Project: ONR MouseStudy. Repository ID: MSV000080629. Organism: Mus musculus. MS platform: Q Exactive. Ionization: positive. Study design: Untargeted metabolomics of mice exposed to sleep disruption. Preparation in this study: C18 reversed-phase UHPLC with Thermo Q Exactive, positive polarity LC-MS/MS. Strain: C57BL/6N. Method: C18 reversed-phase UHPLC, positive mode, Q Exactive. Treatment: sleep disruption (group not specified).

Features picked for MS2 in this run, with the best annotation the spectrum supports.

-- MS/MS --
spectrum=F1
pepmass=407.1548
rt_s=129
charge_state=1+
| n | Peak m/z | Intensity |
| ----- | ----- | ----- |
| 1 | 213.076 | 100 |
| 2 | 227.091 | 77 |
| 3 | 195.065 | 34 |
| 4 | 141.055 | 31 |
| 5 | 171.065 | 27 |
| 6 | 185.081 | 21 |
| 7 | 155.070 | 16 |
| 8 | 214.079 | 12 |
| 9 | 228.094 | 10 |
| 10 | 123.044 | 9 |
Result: C17H27O11+; most likely C17H26O11 as [M+H]+. No structure assigned. Estimated probability 0.98.
Annotated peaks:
- 227.091 = C11H15O5+
- 213.076 = C10H13O5+
- 195.065 = C10H11O4+
- 185.081 = C9H13O4+
- 171.065 = C8H11O4+
- 155.070 = C8H11O3+
- 141.055 = C7H9O3+
- 123.044 = C7H7O2+

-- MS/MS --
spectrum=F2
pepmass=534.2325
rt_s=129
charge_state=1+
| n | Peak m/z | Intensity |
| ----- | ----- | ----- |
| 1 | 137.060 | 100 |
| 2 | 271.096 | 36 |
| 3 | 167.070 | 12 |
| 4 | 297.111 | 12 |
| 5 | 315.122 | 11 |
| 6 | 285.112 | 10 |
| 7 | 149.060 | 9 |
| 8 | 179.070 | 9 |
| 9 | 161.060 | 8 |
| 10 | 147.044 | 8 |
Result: C27H36NO10+; most likely C27H32O10 as [M+NH4]+. No structure assigned. Class: Dibenzylbutane lignans. Estimated probability 0.98.
Annotated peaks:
- 315.122 = C18H19O5+
- 297.111 = C18H17O4+
- 285.112 = C17H17O4+
- 271.096 = C16H15O4+
- 179.070 = C10H11O3+
- 167.070 = C9H11O3+
- 161.060 = C10H9O2+
- 149.060 = C9H9O2+
- 147.044 = C9H7O2+
Chance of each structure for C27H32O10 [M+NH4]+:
- COc1cc(C(O)C(CO)Oc2ccc(C(O)C(CO)c3ccc(O)c(OC)c3)cc2OC)ccc1O: 0.44
- COc1cc(C(O)C(CO)Oc2ccc(C(O)C(CO)Oc3ccccc3OC)cc2OC)ccc1O: 0.06
- none of these: 0.50

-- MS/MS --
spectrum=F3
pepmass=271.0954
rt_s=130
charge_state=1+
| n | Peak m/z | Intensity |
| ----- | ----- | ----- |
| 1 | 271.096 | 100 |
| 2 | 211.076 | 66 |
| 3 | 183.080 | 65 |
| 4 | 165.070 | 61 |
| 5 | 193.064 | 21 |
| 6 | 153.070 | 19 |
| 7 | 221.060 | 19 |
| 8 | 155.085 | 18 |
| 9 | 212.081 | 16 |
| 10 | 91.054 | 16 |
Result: C16H15O4+; most likely C16H14O4 as [M+H]+. No structure assigned. Estimated probability 0.92.
Annotated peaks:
- 271.096 = C16H15O4+ (precursor)
- 221.060 = C15H9O2+ (CH6O2 lost)
- 211.076 = C14H11O2+ (C2H4O2 lost)
- 193.064 = C14H9O+ (C2H6O3 lost)
- 183.080 = C13H11O+ (C3H4O3 lost)
- 165.070 = C13H9+
- 155.085 = C12H11+
- 153.070 = C12H9+
- 91.054 = C7H7+
Chance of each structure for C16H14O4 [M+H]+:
- COc1cc(C=Cc2ccc(O)c(C=O)c2)ccc1O: 0.12
- COc1cc(C=Cc2ccc(O)cc2)cc(C=O)c1O (in silico): 0.05
- none of these: 0.83

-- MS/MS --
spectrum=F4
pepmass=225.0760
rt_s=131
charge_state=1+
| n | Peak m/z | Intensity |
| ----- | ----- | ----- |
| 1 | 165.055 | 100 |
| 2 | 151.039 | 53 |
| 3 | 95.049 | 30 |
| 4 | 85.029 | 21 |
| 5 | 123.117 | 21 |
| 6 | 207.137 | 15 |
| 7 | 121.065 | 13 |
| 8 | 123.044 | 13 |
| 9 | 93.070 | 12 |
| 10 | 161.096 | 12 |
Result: Ion formula C11H13O5+; adduct and structure open. Estimated probability 0.98.
Annotated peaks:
- 165.055 = C9H9O3+ (C2H4O2 lost)
- 151.039 = C8H7O3+ (C3H6O2 lost)
- 123.044 = C7H7O2+
- 121.065 = C8H9O+
- 95.049 = C6H7O+
- 93.070 = C7H9+
- 85.029 = C4H5O2+

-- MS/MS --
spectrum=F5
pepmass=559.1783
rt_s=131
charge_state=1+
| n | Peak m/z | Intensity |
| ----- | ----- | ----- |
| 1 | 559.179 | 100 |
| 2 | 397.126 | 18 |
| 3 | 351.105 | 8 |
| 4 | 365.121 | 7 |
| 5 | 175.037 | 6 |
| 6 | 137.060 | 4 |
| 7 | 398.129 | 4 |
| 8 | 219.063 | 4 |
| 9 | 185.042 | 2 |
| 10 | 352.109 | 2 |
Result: C26H32NaO12+; most likely C26H32O12 as [M+Na]+. No structure assigned. Estimated probability 0.99.
Annotated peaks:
- 559.179 = C26H32NaO12+ (precursor)
- 397.126 = C20H22NaO7+
- 365.121 = C16H22NaO8+
- 351.105 = C15H20NaO8+
- 219.063 = C10H12NaO4+
- 185.042 = C6H10NaO5+
- 175.037 = C8H8NaO3+

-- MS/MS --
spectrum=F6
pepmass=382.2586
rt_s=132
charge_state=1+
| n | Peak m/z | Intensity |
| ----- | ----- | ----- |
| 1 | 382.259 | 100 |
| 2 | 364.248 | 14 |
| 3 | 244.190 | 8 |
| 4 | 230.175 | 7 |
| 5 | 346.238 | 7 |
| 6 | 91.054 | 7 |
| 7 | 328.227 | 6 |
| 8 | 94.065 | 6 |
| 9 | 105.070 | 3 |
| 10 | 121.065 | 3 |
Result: Ion formula C21H36NO5+; adduct and structure open. Estimated probability 1.00.
Annotated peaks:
- 382.259 = C21H36NO5+ (precursor)
- 364.248 = C21H34NO4+ (H2O lost)
- 346.238 = C21H32NO3+ (2 H2O lost)
- 328.227 = C21H30NO2+ (3 H2O lost)
- 244.190 = C13H26NO3+
- 230.175 = C12H24NO3+
- 121.065 = C8H9O+
- 105.070 = C8H9+
- 94.065 = C6H8N+
- 91.054 = C7H7+

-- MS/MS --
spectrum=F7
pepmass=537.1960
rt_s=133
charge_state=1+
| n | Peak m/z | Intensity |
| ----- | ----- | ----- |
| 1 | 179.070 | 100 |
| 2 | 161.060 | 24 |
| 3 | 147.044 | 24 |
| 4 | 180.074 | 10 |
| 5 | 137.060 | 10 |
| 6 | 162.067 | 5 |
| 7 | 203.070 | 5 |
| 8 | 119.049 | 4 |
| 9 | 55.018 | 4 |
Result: C26H33O12+; most likely C26H32O12 as [M+H]+. No structure assigned. Estimated probability 0.74.
Annotated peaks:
- 203.070 = C12H11O3+
- 179.070 = C10H11O3+
- 161.060 = C10H9O2+
- 147.044 = C9H7O2+
- 119.049 = C8H7O+
- 55.018 = C3H3O+

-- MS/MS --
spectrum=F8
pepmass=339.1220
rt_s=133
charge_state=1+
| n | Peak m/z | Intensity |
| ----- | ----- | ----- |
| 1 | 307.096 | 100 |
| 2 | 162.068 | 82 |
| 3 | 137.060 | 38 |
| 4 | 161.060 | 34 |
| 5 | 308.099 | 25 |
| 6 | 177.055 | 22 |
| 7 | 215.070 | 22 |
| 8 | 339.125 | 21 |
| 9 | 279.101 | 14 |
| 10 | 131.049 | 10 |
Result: Ion formula C20H19O5+; adduct and structure open. Estimated probability 1.00.
Annotated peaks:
- 339.125 = C20H19O5+ (precursor)
- 307.096 = C19H15O4+ (CH4O lost)
- 279.101 = C18H15O3+ (C2H4O2 lost)
- 215.070 = C13H11O3+
- 177.055 = C10H9O3+
- 162.068 = C10H10O2+•
- 161.060 = C10H9O2+
- 131.049 = C9H7O+

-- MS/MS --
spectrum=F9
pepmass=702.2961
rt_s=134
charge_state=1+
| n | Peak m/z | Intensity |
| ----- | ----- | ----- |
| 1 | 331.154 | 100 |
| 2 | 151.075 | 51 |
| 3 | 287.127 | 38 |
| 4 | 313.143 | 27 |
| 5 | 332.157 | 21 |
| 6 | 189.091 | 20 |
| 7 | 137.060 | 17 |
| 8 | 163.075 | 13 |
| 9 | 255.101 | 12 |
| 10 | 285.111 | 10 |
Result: C32H48NO16+; most likely C32H44O16 as [M+NH4]+. No structure assigned. Class: 2-arylbenzofuran flavonoids. Estimated probability 0.95.
Annotated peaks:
- 331.154 = C19H23O5+
- 313.143 = C19H21O4+
- 287.127 = C17H19O4+
- 285.111 = C17H17O4+
- 255.101 = C16H15O3+
- 189.091 = C12H13O2+
- 163.075 = C10H11O2+
- 151.075 = C9H11O2+

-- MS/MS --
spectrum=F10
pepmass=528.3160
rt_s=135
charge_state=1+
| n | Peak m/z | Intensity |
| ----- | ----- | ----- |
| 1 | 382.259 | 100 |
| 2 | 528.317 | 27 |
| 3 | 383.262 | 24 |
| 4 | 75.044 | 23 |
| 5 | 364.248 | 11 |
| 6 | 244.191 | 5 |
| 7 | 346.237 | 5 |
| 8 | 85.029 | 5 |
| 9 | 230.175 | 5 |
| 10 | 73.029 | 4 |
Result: C27H46NO9+; most likely C27H45NO9 as [M+H]+. No structure assigned. Estimated probability 0.91.
Annotated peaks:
- 528.317 = C27H46NO9+ (precursor)
- 382.259 = C21H36NO5+
- 364.248 = C21H34NO4+
- 346.237 = C21H32NO3+
- 244.191 = C13H26NO3+
- 230.175 = C12H24NO3+
- 85.029 = C4H5O2+
- 75.044 = C3H7O2+
- 73.029 = C3H5O2+

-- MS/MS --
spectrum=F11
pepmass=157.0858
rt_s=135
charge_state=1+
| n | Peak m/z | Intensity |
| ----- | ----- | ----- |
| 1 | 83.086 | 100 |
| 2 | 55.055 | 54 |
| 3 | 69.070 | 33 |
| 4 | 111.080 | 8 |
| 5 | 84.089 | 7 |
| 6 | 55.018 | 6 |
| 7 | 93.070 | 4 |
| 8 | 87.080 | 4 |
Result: Ion formula C8H13O3+; adduct and structure open. Estimated probability 1.00.
Annotated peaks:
- 111.080 = C7H11O+ (CH2O2 lost)
- 93.070 = C7H9+ (CH2O2 + H2O lost)
- 87.080 = C5H11O+ (C3H2O2 lost)
- 83.086 = C6H11+ (C2H2O3 lost)
- 69.070 = C5H9+ (C3H4O3 lost)
- 55.055 = C4H7+
- 55.018 = C3H3O+

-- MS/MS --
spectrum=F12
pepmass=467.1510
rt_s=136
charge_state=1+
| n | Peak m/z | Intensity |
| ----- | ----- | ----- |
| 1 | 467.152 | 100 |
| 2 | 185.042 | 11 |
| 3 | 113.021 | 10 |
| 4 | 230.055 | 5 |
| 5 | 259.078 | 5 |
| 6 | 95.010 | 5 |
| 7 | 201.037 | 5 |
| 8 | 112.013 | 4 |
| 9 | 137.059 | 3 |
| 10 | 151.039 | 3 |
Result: C20H28NaO11+; most likely C20H28O11 as [M+Na]+. No structure assigned. Estimated probability 0.93.
Annotated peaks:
- 467.152 = C20H28NaO11+ (precursor)
- 259.078 = C9H16NaO7+
- 230.055 = C11H11NaO4+•
- 201.037 = C6H10NaO6+
- 185.042 = C6H10NaO5+
- 151.039 = C8H7O3+
- 113.021 = C3H6NaO3+
- 95.010 = C3H4NaO2+
Chance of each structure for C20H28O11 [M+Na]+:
- COC(=O)C=Cc1ccc(OC(CO)COC2OC(CO)C(O)C(O)C2O)c(OC)c1 (in silico): 0.11
- none of these: 0.89

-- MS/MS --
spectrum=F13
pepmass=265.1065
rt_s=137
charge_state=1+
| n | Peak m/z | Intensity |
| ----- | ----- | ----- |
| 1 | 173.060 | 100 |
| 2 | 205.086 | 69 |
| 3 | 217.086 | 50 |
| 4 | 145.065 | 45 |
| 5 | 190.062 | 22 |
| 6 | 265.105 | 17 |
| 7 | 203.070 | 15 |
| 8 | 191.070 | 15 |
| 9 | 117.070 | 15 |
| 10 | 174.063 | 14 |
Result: Ion formula C14H17O5+; adduct and structure open. Estimated probability 1.00.
Annotated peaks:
- 265.105 = C14H17O5+ (precursor)
- 217.086 = C13H13O3+ (CH4O2 lost)
- 205.086 = C12H13O3+ (C2H4O2 lost)
- 203.070 = C12H11O3+ (C2H6O2 lost)
- 191.070 = C11H11O3+ (C3H6O2 lost)
- 190.062 = C11H10O3+•
- 173.060 = C11H9O2+ (C3H8O3 lost)
- 145.065 = C10H9O+
- 117.070 = C9H9+

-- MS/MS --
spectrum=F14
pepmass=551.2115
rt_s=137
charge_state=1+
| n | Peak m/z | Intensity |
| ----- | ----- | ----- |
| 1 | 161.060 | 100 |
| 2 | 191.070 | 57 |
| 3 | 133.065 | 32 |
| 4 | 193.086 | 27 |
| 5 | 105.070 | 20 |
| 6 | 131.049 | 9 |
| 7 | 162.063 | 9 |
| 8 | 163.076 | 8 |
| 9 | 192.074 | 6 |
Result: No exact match. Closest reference: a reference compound, COc1ccc(C(OC2OC(CO)C(O)C(O)C2O)C(CO)Oc2ccc(C=CCO)cc2OC)cc1O ([M+H-H2O]+ 521.2017), shifted by +30.0106 (+CH2O). Ion formula C27H35O12+. Treat the relationship as a lead only.
Annotated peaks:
- 193.086 = C11H13O3+
- 191.070 = C11H11O3+
- 163.076 = C10H11O2+
- 161.060 = C10H9O2+
- 133.065 = C9H9O+
- 131.049 = C9H7O+
- 105.070 = C8H9+

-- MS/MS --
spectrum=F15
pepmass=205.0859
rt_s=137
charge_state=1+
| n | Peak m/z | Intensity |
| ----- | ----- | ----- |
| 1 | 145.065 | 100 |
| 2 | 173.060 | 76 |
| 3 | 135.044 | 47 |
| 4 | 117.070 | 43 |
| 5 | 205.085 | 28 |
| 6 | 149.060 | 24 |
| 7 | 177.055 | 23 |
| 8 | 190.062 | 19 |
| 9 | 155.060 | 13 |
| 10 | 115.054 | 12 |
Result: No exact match. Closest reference: Sinapyl alcohol, COc1cc(C=CCO)cc(OC)c1O ([M+H-H2O]+ 193.0859), shifted by +12.0000 (+C). That gives C12H13O3+. The link is tentative. Possibly an in-source product of F13.
Annotated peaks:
- 205.085 = C12H13O3+ (precursor)
- 190.062 = C11H10O3+•
- 177.055 = C10H9O3+ (C2H4 lost)
- 173.060 = C11H9O2+ (CH4O lost)
- 149.060 = C9H9O2+ (C3H4O lost)
- 145.065 = C10H9O+ (C2H4O2 lost)
- 135.044 = C8H7O2+ (C4H6O lost)
- 117.070 = C9H9+ (C3H4O3 lost)
- 115.054 = C9H7+ (C3H6O3 lost)

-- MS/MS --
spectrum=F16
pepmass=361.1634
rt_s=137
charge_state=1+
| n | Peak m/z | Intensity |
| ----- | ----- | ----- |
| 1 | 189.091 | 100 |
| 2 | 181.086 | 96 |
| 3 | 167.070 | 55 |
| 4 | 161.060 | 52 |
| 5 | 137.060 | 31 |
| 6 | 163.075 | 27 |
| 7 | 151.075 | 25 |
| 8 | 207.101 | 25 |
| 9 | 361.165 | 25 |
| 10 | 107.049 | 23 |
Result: Ion formula C20H25O6+; adduct and structure open. Estimated probability 1.00.
Annotated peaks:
- 361.165 = C20H25O6+ (precursor)
- 207.101 = C12H15O3+
- 189.091 = C12H13O2+
- 181.086 = C10H13O3+
- 167.070 = C9H11O3+
- 163.075 = C10H11O2+
- 161.060 = C10H9O2+
- 151.075 = C9H11O2+
- 107.049 = C7H7O+

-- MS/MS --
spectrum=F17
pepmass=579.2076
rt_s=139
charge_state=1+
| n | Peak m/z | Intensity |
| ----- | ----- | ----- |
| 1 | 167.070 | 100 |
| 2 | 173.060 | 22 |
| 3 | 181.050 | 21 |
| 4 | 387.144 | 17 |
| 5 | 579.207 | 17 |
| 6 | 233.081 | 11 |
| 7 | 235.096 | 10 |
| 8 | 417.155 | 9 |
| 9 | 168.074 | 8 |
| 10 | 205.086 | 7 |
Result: Ion formula C28H35O13+; adduct and structure open. Class: Lignan glycosides. Estimated probability 1.00.
Annotated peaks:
- 579.207 = C28H35O13+ (precursor)
- 417.155 = C22H25O8+
- 387.144 = C21H23O7+
- 235.096 = C13H15O4+
- 233.081 = C13H13O4+
- 205.086 = C12H13O3+
- 181.050 = C9H9O4+
- 173.060 = C11H9O2+
- 167.070 = C9H11O3+
Chance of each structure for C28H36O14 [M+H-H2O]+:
- COc1cc(C2OCC3(OC4OC(CO)C(O)C(O)C4O)C(c4cc(OC)c(O)c(OC)c4)OCC23)cc(OC)c1O: 0.15
- none of these: 0.85

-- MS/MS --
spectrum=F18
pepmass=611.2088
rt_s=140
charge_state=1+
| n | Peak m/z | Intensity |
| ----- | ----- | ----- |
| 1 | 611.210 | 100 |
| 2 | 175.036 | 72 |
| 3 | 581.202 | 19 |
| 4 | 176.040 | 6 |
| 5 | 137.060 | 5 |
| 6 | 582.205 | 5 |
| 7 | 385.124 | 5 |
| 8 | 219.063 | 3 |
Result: C30H36NaO12+; most likely C30H36O12 as [M+Na]+. No structure assigned. Estimated probability 0.97.
Annotated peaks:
- 611.210 = C30H36NaO12+ (precursor)
- 581.202 = C29H34NaO11+ (CH2O lost)
- 385.124 = C19H22NaO7+
- 219.063 = C10H12NaO4+
- 175.036 = C8H8NaO3+

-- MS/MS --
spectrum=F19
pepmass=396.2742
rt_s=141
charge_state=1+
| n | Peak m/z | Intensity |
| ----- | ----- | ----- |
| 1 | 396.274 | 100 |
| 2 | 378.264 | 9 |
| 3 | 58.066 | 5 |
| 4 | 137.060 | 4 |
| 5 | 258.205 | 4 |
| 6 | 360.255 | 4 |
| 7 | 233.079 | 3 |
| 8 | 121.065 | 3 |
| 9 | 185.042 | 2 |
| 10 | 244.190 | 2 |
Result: C22H38NO5+; most likely C22H37NO5 as [M+H]+. No structure assigned. Estimated probability 0.84.
Annotated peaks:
- 396.274 = C22H38NO5+ (precursor)
- 378.264 = C22H36NO4+ (H2O lost)
- 360.255 = C22H34NO3+ (2 H2O lost)
- 258.205 = C14H28NO3+
- 244.190 = C13H26NO3+
- 121.065 = C8H9O+
- 58.066 = C3H8N+

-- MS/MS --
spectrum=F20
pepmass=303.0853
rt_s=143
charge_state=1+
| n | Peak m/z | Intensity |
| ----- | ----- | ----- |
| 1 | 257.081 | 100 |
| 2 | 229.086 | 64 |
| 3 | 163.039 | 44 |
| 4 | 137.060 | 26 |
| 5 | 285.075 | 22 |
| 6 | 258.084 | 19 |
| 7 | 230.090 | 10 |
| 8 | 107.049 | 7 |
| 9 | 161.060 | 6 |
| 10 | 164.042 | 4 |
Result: C16H15O6+; most likely C16H14O6 as [M+H]+. No structure assigned. Estimated probability 0.98.
Annotated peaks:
- 285.075 = C16H13O5+ (H2O lost)
- 257.081 = C15H13O4+ (CH2O2 lost)
- 229.086 = C14H13O3+ (C2H2O3 lost)
- 163.039 = C9H7O3+
- 161.060 = C10H9O2+
- 107.049 = C7H7O+

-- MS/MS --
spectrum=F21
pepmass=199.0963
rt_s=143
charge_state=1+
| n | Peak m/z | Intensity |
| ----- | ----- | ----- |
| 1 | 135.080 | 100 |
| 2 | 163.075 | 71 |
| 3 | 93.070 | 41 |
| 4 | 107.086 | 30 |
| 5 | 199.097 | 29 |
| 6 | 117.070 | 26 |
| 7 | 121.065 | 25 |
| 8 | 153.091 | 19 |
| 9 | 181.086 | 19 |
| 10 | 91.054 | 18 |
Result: C10H15O4+; most likely C10H14O4 as [M+H]+. No structure assigned. Estimated probability 0.84.
Annotated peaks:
- 199.097 = C10H15O4+ (precursor)
- 181.086 = C10H13O3+ (H2O lost)
- 163.075 = C10H11O2+ (2 H2O lost)
- 153.091 = C9H13O2+ (CH2O2 lost)
- 135.080 = C9H11O+ (CH2O2 + H2O lost)
- 121.065 = C8H9O+ (C2H6O3 lost)
- 117.070 = C9H9+ (CH6O4 lost)
- 107.086 = C8H11+ (C2H4O4 lost)
- 93.070 = C7H9+
- 91.054 = C7H7+

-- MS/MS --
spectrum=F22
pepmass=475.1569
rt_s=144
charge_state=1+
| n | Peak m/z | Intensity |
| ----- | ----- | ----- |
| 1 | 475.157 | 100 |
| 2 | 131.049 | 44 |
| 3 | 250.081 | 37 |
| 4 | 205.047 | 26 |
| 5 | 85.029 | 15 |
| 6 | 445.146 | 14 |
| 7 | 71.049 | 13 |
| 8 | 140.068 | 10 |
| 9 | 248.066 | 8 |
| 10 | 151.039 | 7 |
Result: C22H28NaO10+; most likely C22H28O10 as [M+Na]+. No structure assigned. Estimated probability 0.98.
Annotated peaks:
- 475.157 = C22H28NaO10+ (precursor)
- 445.146 = C21H26NaO9+ (CH2O lost)
- 250.081 = C11H15NaO5+•
- 248.066 = C11H13NaO5+•
- 205.047 = C9H10NaO4+
- 151.039 = C8H7O3+
- 131.049 = C9H7O+
- 85.029 = C4H5O2+
- 71.049 = C4H7O+

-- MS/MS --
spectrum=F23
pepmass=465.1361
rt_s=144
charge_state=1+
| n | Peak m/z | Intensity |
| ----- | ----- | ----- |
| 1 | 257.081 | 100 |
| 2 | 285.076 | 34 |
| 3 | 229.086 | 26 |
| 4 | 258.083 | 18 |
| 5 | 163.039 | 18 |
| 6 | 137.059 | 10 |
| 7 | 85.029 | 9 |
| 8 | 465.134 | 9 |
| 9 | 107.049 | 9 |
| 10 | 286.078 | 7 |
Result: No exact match. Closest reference: Hovetrichoside C, O=C1c2c(OC3OC(CO)C(O)C(O)C3O)cc(O)cc2OC1(O)Cc1ccc(O)cc1 ([M+H]+ 451.1235), shifted by +14.0157 (+CH2). Likely C22H24O11, observed as [M+H]+. The link is tentative.
Annotated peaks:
- 465.134 = C22H25O11+ (precursor)
- 285.076 = C16H13O5+
- 257.081 = C15H13O4+
- 229.086 = C14H13O3+
- 163.039 = C9H7O3+
- 107.049 = C7H7O+
- 85.029 = C4H5O2+

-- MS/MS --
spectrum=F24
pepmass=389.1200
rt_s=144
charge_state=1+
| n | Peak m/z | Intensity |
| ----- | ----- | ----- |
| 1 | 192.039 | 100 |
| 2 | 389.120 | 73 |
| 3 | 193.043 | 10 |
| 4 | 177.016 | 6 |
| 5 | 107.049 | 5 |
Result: C18H22NaO8+; most likely C18H22O8 as [M+Na]+. No structure assigned. Estimated probability 0.95.
Annotated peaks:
- 389.120 = C18H22NaO8+ (precursor)
- 192.039 = C8H9NaO4+•
- 177.016 = C7H6NaO4+
- 107.049 = C7H7O+
Chance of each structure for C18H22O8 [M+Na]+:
- COc1cc(C(O)C(CO)Oc2c(OC)cc(O)cc2OC)ccc1O: 0.14
- COc1cc(C(O)COc2c(OC)cc(O)cc2OC)cc(OC)c1O (in silico): 0.03
- none of these: 0.83

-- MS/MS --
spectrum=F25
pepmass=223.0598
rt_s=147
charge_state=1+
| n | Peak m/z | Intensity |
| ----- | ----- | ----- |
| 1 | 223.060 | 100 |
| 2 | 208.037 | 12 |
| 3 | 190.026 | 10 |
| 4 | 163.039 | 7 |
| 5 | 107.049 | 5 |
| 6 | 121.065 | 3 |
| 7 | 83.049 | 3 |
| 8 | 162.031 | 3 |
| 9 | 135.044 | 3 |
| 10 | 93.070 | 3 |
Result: C11H11O5+; most likely C11H10O5 as [M+H]+. No structure assigned. Estimated probability 0.98.
Annotated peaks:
- 223.060 = C11H11O5+ (precursor)
- 208.037 = C10H8O5+•
- 190.026 = C10H6O4+•
- 163.039 = C9H7O3+ (C2H4O2 lost)
- 162.031 = C9H6O3+•
- 135.044 = C8H7O2+ (C3H4O3 lost)
- 121.065 = C8H9O+
- 107.049 = C7H7O+
- 93.070 = C7H9+
- 83.049 = C5H7O+
Chance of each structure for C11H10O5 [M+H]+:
- Fraxidin, COc1cc2ccc(=O)oc2c(O)c1OC: 0.05
- Isofraxidin, COc1cc2ccc(=O)oc2c(OC)c1O: 0.05
- none of these: 0.90

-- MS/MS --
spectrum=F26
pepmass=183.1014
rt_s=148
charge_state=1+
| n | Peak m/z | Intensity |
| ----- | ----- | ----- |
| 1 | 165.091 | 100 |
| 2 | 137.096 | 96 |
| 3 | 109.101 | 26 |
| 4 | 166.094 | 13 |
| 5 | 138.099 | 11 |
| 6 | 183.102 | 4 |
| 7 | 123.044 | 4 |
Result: Ion formula C10H15O3+; adduct and structure open. May be an in-source fragment. Estimated probability 1.00.
Annotated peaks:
- 183.102 = C10H15O3+ (precursor)
- 165.091 = C10H13O2+ (H2O lost)
- 137.096 = C9H13O+ (CH2O2 lost)
- 123.044 = C7H7O2+ (C3H8O lost)
- 109.101 = C8H13+ (C2H2O3 lost)

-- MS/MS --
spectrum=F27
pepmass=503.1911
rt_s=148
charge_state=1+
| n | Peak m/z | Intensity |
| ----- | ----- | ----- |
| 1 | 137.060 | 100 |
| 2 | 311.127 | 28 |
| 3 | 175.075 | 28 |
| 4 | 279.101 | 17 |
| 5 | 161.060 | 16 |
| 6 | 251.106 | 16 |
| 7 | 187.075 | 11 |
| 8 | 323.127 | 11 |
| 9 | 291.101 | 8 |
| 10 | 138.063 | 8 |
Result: Ion formula C26H31O10+; adduct and structure open. Estimated probability 1.00.
Annotated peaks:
- 323.127 = C20H19O4+
- 311.127 = C19H19O4+
- 291.101 = C19H15O3+
- 279.101 = C18H15O3+
- 251.106 = C17H15O2+
- 187.075 = C12H11O2+
- 175.075 = C11H11O2+
- 161.060 = C10H9O2+

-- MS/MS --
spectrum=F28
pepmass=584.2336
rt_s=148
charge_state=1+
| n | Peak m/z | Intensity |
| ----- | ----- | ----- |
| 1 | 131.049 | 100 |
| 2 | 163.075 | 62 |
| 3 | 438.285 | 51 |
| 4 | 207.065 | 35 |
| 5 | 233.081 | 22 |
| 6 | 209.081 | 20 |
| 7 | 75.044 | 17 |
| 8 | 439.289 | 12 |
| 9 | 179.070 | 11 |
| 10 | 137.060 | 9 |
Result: C27H38NO13+; most likely C27H34O13 as [M+NH4]+. No structure assigned. Estimated probability 0.99.
Annotated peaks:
- 233.081 = C13H13O4+
- 209.081 = C11H13O4+
- 207.065 = C11H11O4+
- 179.070 = C10H11O3+
- 163.075 = C10H11O2+
- 131.049 = C9H7O+
- 75.044 = C3H7O2+
Chance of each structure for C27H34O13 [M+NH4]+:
- COc1cc(C2OCC3(O)C(c4cc(OC)c(OC5OC(CO)C(O)C(O)C5O)c(OC)c4)OCC23)ccc1O (in silico): 0.09
- Fraxiresinol 1-O-glucoside, COc1cc(C2OCC3(OC4OC(CO)C(O)C(O)C4O)C(c4cc(OC)c(O)c(OC)c4)OCC23)ccc1O: 0.08
- COc1cc(C2OCC3C(c4cc(OC)c(OC5OC(CO)C(O)C(O)C5O)c(OC)c4)OCC23O)ccc1O (in silico): 0.03
- none of these: 0.80

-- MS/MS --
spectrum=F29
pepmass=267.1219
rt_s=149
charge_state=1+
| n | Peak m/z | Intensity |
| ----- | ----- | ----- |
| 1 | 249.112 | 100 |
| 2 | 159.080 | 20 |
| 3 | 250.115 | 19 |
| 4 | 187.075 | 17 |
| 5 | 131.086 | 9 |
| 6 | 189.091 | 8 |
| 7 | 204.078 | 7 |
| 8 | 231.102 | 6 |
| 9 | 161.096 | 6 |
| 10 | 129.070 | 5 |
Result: C14H19O5+; most likely C14H18O5 as [M+H]+. No structure assigned. Estimated probability 0.94.
Annotated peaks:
- 249.112 = C14H17O4+ (H2O lost)
- 231.102 = C14H15O3+ (2 H2O lost)
- 189.091 = C12H13O2+ (C2H6O3 lost)
- 187.075 = C12H11O2+ (C2H8O3 lost)
- 161.096 = C11H13O+
- 159.080 = C11H11O+
- 131.086 = C10H11+
- 129.070 = C10H9+

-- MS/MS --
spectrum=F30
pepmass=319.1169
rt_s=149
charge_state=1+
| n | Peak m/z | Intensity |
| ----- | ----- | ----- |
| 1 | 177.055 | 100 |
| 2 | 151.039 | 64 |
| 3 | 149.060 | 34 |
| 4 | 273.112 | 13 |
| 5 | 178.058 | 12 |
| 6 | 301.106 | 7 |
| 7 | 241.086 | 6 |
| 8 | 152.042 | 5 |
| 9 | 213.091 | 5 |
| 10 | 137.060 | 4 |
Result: C17H19O6+; most likely C17H18O6 as [M+H]+. No structure assigned. Estimated probability 0.99.
Annotated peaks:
- 301.106 = C17H17O5+ (H2O lost)
- 273.112 = C16H17O4+ (CH2O2 lost)
- 241.086 = C15H13O3+ (C2H6O3 lost)
- 213.091 = C14H13O2+
- 177.055 = C10H9O3+
- 151.039 = C8H7O3+
- 149.060 = C9H9O2+
Chance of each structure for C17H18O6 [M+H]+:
- COc1cc(C(=O)C(CO)c2ccc(O)c(OC)c2)ccc1O: 0.41
- Erone, COc1cc(C(=O)C(CO)Oc2ccccc2OC)ccc1O: 0.18
- COc1ccc(C(=O)C(O)Cc2ccc(O)c(OC)c2)c(O)c1: 0.07
- COc1ccc(O)c(C(=O)C(CO)c2ccc(OC)c(O)c2)c1: 0.04
- none of these: 0.30

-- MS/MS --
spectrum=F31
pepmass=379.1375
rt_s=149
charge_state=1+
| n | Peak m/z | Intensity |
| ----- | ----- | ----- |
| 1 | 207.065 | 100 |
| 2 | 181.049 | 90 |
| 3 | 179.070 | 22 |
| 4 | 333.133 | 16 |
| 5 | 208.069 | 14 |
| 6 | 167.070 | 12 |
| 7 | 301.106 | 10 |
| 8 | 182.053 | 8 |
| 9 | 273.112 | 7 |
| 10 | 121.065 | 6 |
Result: C19H23O8+; most likely C19H22O8 as [M+H]+. No structure assigned. Estimated probability 0.95.
Annotated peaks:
- 333.133 = C18H21O6+ (CH2O2 lost)
- 301.106 = C17H17O5+ (C2H6O3 lost)
- 273.112 = C16H17O4+
- 207.065 = C11H11O4+
- 181.049 = C9H9O4+
- 179.070 = C10H11O3+
- 167.070 = C9H11O3+
- 121.065 = C8H9O+
Chance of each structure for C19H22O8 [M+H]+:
- COc1cc(C(=O)C(CO)c2cc(OC)c(O)c(OC)c2)cc(OC)c1O: 0.18
- COc1cc(C(=O)C(CO)Oc2c(OC)cccc2OC)cc(OC)c1O: 0.07
- none of these: 0.75

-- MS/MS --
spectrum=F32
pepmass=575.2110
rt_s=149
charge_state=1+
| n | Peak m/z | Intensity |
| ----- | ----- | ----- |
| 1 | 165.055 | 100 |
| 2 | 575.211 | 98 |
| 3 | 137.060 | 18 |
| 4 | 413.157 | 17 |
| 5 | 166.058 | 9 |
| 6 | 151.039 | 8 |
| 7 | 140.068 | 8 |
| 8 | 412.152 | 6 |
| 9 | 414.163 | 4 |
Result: C27H36NaO12+; most likely C27H36O12 as [M+Na]+. No structure assigned. Estimated probability 0.95.
Annotated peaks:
- 575.211 = C27H36NaO12+ (precursor)
- 413.157 = C21H26NaO7+
- 165.055 = C9H9O3+
- 151.039 = C8H7O3+

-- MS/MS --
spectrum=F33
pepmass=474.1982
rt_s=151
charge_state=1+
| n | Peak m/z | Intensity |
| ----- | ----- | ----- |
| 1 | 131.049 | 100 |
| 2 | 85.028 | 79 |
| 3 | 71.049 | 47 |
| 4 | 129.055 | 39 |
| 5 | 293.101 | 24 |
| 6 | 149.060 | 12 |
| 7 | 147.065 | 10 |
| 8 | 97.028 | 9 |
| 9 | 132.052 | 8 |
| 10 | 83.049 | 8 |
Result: C21H32NO11+; most likely C21H28O11 as [M+NH4]+. No structure assigned. Class: Cinnamic acids and derivatives. Estimated probability 0.98.
Annotated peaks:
- 293.101 = C15H17O6+
- 149.060 = C9H9O2+
- 147.065 = C6H11O4+
- 131.049 = C9H7O+
- 129.055 = C6H9O3+
- 97.028 = C5H5O2+
- 85.028 = C4H5O2+
- 83.049 = C5H7O+
- 71.049 = C4H7O+

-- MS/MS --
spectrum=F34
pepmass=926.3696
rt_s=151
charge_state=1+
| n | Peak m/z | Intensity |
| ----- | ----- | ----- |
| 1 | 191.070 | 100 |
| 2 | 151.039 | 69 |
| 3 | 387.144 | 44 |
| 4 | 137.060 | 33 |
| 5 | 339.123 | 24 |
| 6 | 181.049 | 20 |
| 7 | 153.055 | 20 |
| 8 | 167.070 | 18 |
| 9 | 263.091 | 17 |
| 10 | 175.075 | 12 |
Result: C43H60NO21+; most likely C43H56O21 as [M+NH4]+. No structure assigned. Estimated probability 0.96.
Annotated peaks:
- 387.144 = C21H23O7+
- 339.123 = C20H19O5+
- 263.091 = C14H15O5+
- 191.070 = C11H11O3+
- 181.049 = C9H9O4+
- 175.075 = C11H11O2+
- 167.070 = C9H11O3+
- 153.055 = C8H9O3+
- 151.039 = C8H7O3+

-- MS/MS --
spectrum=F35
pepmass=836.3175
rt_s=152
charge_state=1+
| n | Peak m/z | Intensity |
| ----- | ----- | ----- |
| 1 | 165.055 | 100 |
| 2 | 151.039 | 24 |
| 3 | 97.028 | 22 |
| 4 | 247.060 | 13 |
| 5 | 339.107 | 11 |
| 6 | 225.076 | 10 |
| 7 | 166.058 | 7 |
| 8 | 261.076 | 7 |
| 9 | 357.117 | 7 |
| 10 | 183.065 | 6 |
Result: C36H54NO21+; most likely C36H50O21 as [M+NH4]+. No structure assigned. Estimated probability 0.92.
Annotated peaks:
- 357.117 = C16H21O9+
- 339.107 = C16H19O8+
- 261.076 = C14H13O5+
- 247.060 = C13H11O5+
- 225.076 = C11H13O5+
- 183.065 = C9H11O4+
- 165.055 = C9H9O3+
- 151.039 = C8H7O3+
- 97.028 = C5H5O2+

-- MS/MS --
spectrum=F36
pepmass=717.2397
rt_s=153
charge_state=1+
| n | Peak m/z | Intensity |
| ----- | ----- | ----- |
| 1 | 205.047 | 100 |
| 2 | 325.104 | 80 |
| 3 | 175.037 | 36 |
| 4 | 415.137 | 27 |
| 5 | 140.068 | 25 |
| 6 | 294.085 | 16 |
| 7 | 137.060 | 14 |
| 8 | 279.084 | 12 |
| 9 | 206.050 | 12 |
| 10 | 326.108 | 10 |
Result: Unknown.

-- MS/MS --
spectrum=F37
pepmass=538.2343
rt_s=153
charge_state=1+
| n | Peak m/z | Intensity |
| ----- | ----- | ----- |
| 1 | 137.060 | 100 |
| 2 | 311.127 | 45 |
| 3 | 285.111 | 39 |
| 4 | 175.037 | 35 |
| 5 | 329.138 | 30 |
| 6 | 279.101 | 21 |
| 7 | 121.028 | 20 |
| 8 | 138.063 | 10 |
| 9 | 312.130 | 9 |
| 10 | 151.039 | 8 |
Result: No annotation.

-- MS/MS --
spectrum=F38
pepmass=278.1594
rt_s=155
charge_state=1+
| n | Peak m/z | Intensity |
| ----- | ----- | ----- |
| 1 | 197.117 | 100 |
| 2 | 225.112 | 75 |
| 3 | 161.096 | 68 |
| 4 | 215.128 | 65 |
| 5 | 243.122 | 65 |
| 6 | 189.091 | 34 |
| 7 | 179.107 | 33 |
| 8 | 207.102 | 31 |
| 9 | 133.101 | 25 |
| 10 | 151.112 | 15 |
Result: C12H24NO6+; most likely C12H20O6 as [M+NH4]+. No structure assigned. Estimated probability 0.96.
Annotated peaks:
- 243.122 = C12H19O5+ (H2O + NH3 lost)
- 225.112 = C12H17O4+ (2 H2O + NH3 lost)
- 215.128 = C11H19O4+ (CH5NO2 lost)
- 207.102 = C12H15O3+ (H9NO3 lost)
- 197.117 = C11H17O3+ (CH7NO3 lost)
- 189.091 = C12H13O2+ (H11NO4 lost)
- 179.107 = C11H15O2+ (CH9NO4 lost)
- 161.096 = C11H13O+
- 151.112 = C10H15O+
- 133.101 = C10H13+
Chance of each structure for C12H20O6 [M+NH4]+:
- O=C(O)CCCCCCCC(=O)CC(O)C(=O)O (in silico): 0.14
- 8-[(2S,4S)-2,4-dihydroxy-3-oxooxolan-2-yl]octanoic acid, O=C(O)CCCCCCCC1(O)OCC(O)C1=O: 0.09
- none of these: 0.77
